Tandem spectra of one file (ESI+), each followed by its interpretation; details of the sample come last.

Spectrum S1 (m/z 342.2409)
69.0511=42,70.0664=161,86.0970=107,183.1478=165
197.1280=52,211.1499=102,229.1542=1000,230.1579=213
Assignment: Assigned ions: 229.1542 C11H21N2O3+, 183.1478 C10H19N2O+, 86.0970 C5H12N+, 70.0664 C4H8N+. [M+H]+ of C17H31N3O4: diprotin A, CCC(C)C(N)C(=O)N1CCCC1C(=O)NC(C(=O)O)C(C)CC, or an isomer much like it. Estimated probability 0.93. Eluted at 2.4 min.
Candidates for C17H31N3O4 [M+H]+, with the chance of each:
- diprotin A, CCC(C)C(N)C(=O)N1CCCC1C(=O)NC(C(=O)O)C(C)CC, p=14%
- Leu-Pro-Ile, CCC(C)C(NC(=O)C1CCCN1C(=O)C(N)CC(C)C)C(=O)O, p=4%
- Ile-Pro-Leu, CCC(C)C(N)C(=O)N1CCCC1C(=O)NC(CC(C)C)C(=O)O, p=4%
- something else, p=78%

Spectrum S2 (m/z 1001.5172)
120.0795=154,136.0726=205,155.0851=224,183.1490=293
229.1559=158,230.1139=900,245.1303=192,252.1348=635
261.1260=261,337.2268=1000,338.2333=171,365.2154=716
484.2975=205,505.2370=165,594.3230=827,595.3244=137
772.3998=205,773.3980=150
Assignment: Peaks explained: 252.1348 C12H18N3O3+, 229.1559 C11H21N2O3+, 183.1490 C10H19N2O+, 155.0851 C12H11+, 136.0726 C3H10N3O3+, 120.0795 C8H10N+. Ion C50H69N10O12+, likely [M+H]+ of C50H68N10O12; structure open. Estimated probability 0.96. Eluted at 2.9 min.
Candidates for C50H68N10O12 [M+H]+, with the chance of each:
- CCC(C)C(NC(=O)C1CCCN1C(=O)CNC(=O)C1CCCN1C(=O)C(Cc1ccccc1)NC(=O)C1CCCN1C(=O)C(N)Cc1ccc(O)cc1)C(=O)N1CCCC1C(=O)NC(CC(N)=O)C(=O)O, p=48%
- something else, p=52%

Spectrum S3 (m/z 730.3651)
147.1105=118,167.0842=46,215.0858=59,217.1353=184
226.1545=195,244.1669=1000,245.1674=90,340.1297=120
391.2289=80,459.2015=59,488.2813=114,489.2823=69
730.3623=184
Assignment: Ion C35H52N7O8S+, likely [M+H]+ of C35H51N7O8S; structure open. Class: Polypeptides. Estimated probability 0.96. Eluted at 2.7 min.
Candidates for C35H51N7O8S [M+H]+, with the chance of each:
- CSCCC(NC(=O)C1CCC(=O)N1)C(=O)N1CCCC1C(=O)NC(Cc1ccccc1)C(=O)N1CCCC1C(=O)NC(CCCCN)C(=O)O (in silico), p=22%
- something else, p=78%

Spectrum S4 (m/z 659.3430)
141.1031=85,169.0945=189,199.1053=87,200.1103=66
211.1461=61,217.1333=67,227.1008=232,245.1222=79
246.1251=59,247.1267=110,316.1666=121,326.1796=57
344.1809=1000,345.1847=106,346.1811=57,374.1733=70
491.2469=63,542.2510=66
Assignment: Peaks explained: 247.1267 C10H19N2O5+, 199.1053 C4H15N4O5+, 141.1031 C7H13N2O+. Ion C32H47N6O9+, likely [M+H]+ of C32H46N6O9; structure open. Estimated probability 0.92. Eluted at 2.7 min.
Candidates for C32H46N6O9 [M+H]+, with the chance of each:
- CC(N)C(=O)N1CCCC1C(=O)NC(Cc1ccccc1)C(=O)N1CCCC1C(=O)NC(CCC(=O)O)C(=O)NC(C(=O)O)C(C)C (in silico), p=22%
- something else, p=78%

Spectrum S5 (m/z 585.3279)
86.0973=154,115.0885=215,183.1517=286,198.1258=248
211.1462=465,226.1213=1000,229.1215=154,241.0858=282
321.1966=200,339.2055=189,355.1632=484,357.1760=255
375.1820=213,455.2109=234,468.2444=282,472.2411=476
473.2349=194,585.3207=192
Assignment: Fragment formulas: 468.2444 C21H34N5O7+, 455.2109 C20H31N4O8+, 355.1632 C15H23N4O6+, 339.2055 C16H27N4O4+, 321.1966 C21H25N2O+, 226.1213 C15H16NO+. Ion C26H45N6O9+, likely [M+H]+ of C26H44N6O9; structure open. Estimated probability 0.96. Eluted at 2.3 min.
Candidates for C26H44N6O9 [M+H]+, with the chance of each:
- CCC(C)C(N)C(=O)N1CCCC1C(=O)NC(CCC(N)=O)C(=O)NC(CCC(=O)O)C(=O)NC(C(=O)O)C(C)C (in silico), p=7%
- CC(C)CC(N)C(=O)N1CCCC1C(=O)NC(CCC(N)=O)C(=O)NC(CCC(=O)O)C(=O)NC(C(=O)O)C(C)C (in silico), p=5%
- something else, p=88%

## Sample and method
Organism: Pseudomonas aeruginosa
Instrument: microTOF LC
Sample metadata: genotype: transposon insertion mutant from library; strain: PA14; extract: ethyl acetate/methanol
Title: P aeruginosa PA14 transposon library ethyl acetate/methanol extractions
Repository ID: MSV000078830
